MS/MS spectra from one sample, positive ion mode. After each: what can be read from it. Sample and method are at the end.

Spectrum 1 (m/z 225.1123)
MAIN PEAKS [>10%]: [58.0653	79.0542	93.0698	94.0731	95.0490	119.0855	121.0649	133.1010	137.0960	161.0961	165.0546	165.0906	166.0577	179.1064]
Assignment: The ion is C12H17O4+. tR 245 s.

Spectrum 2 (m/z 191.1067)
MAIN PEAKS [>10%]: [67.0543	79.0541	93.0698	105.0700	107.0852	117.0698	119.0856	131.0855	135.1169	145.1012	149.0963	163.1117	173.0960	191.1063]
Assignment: The ion is C12H15O2+. tR 246 s.

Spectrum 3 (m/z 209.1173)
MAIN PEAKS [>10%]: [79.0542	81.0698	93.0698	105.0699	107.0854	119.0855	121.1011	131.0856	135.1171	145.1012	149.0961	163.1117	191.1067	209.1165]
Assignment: Assigned ions: 191.1067 C12H15O2+, 163.1117 C11H15O+, 149.0961 C10H13O+, 145.1012 C11H13+, 131.0856 C10H11+, 121.1011 C9H13+. The ion is C12H17O3+. tR 246 s.

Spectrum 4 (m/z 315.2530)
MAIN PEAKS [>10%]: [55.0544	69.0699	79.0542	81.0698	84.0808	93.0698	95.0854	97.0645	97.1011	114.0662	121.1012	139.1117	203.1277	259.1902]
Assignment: Main product ions: 203.1277 C10H19O4+, 139.1117 C9H15O+. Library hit: Dibutyl sebacate; C18H34O4; [M+H]+; CCCCOC(=O)CCCCCCCCC(=O)OCCCC. tR 247 s.

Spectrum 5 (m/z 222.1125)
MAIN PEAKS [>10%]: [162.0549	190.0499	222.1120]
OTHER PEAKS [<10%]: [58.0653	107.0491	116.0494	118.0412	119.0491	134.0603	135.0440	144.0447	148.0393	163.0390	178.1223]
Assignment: The ion is C12H16NO3+. tR 248 s.

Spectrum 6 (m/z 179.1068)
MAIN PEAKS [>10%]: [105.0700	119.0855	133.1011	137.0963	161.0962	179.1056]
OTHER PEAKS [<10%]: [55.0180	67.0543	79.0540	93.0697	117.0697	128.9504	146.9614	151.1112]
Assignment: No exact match. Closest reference: 3-hydroxy-4,6-nonadienoic acid, CCC=CC=CC(O)CC(=O)O ([M+H-H2O]+ 153.0910), shifted by +26.0157 (+C2H2). That gives C11H15O2+. Likely change: C2H2 more (two carbons and a double bond). The link is tentative. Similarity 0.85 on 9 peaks. May be an in-source fragment of scan 1. tR 248 s.

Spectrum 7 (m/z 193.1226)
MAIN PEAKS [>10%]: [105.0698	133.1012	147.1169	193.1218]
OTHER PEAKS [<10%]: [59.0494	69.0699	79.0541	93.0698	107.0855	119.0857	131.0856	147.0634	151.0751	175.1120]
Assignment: The ion is C12H17O2+. tR 249 s.

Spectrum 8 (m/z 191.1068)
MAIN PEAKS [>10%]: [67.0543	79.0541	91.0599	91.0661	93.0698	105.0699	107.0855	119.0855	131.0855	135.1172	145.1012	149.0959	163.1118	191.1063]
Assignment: The ion is C12H15O2+. tR 249 s.

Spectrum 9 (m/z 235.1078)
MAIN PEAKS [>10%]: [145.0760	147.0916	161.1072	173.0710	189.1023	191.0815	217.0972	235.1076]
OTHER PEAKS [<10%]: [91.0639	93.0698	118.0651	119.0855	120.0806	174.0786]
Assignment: Peaks explained: 217.0972 C12H13N2O2+, 191.0815 C10H11N2O2+, 189.1023 C11H13N2O+, 173.0710 C10H9N2O+, 161.1072 C10H13N2+, 147.0916 C9H11N2+. The ion is C12H15N2O3+. tR 249 s.

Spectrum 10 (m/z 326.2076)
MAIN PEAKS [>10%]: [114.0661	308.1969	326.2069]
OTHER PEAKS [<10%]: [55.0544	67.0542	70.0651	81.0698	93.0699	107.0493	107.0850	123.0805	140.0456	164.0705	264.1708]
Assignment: Ion formula probably C16H28N3O4+. Another ion of the same compound would help confirm this. tR 250 s.

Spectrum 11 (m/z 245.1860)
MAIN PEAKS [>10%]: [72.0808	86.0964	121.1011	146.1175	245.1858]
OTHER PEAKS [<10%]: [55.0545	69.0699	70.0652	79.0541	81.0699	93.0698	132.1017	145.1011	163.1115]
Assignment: Peaks explained: 146.1175 C7H16NO2+, 86.0964 C5H12N+, 72.0808 C4H10N+. Ion C12H25N2O3+, likely [M+H]+ of C12H24N2O3; structure open. Class: Carboxylic acids and derivatives. tR 250 s.

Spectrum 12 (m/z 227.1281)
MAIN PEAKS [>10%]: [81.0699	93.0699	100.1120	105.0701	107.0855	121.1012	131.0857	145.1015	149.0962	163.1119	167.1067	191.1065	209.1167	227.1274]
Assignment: The ion is C12H19O4+. tR 251 s.

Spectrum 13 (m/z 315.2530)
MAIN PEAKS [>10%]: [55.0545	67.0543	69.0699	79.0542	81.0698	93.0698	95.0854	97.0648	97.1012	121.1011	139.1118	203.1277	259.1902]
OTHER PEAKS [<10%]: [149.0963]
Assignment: [M+H]+, C18H34O4, CCCCOC(=O)CCCCCCCCC(=O)OCCCC, Dibutyl sebacate [level 2]. tR 251 s.

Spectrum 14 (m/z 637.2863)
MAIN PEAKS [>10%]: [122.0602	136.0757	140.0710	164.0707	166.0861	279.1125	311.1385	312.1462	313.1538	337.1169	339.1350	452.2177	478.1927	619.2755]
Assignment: Ion C33H41N4O9+, likely [M+H]+ of C33H40N4O9; structure open. tR 252 s.
Ranked candidates for C33H40N4O9 [M+H]+: CC1=C(CCC(=O)O)C(=Cc2[nH]c(CC3NC(=O)C(C(O)CO)=C3C)c(C)c2CCC(=O)O)N=C1C=C1NC(=O)C(C)=C1CCO (in silico): 0.06; Cc1c(C=O)[nH]c(Cc2[nH]c3c(c2C)C(=O)C(C(=O)O)C3c2[nH]c(CC3NC(=O)C(CO)C3C)c(C)c2CCC(=O)O)c1CCO (in silico): 0.05; not listed: 0.89

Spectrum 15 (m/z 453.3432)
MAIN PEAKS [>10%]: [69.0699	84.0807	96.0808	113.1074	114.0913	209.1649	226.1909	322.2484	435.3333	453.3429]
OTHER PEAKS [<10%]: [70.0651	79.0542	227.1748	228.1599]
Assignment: Fragment formulas: 435.3333 C24H43N4O3+, 322.2484 C18H32N3O2+, 209.1649 C12H21N2O+, 114.0913 C6H12NO+, 113.1074 C6H13N2+, 96.0808 C6H10N+. The ion is C24H45N4O4+. Class: Lactams. tR 252 s.

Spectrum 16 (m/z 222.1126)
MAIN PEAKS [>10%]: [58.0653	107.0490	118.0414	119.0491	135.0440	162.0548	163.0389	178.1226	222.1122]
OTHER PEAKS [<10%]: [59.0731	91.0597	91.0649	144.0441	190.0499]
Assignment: The ion is C12H16NO3+. tR 252 s.

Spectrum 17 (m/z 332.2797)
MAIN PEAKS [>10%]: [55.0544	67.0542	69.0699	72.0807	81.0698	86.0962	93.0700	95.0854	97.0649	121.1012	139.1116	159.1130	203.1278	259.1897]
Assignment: Peaks explained: 259.1897 C14H27O4+, 203.1278 C10H19O4+, 139.1116 C9H15O+, 121.1012 C9H13+. The ion is C18H38NO4+. tR 252 s.

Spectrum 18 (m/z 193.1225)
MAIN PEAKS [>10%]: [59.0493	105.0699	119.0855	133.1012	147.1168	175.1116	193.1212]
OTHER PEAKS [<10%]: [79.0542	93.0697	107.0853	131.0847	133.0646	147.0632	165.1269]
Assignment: Fragments: 175.1116 C12H15O+, 147.1168 C11H15+, 133.1012 C10H13+, 119.0855 C9H11+, 105.0699 C8H9+, 59.0493 C3H7O+. The ion is C12H17O2+. tR 253 s.

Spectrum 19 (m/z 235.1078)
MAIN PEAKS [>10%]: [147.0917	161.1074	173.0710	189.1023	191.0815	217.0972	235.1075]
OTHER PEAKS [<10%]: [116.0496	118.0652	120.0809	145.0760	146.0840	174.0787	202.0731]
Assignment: The ion is C12H15N2O3+. tR 253 s.

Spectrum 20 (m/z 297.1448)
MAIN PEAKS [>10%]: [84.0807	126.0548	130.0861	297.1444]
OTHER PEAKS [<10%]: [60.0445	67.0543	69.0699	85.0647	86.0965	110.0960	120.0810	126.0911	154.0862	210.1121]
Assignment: Fragment formulas: 126.0548 C6H8NO2+, 84.0807 C5H10N+. Ion C14H21N2O5+, likely [M+H]+ of C14H20N2O5; structure open. tR 254 s.
Ranked candidates for C14H20N2O5 [M+H]+: CC(=O)NC(CCCCn1cc(O)c(=O)cc1C)C(=O)O (in silico): 0.10; CC(=O)NC(CCCCn1ccc(=O)c(O)c1C)C(=O)O (in silico): 0.07; not listed: 0.83

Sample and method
Source: Mus musculus
Acquired on: Q Exactive
Preparation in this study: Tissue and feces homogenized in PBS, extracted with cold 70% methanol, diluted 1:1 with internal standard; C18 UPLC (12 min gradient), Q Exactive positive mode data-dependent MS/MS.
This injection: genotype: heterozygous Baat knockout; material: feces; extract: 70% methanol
Project: BAAT knockout mouse metabolome
Tags: Mouse, bile acid, BAAT
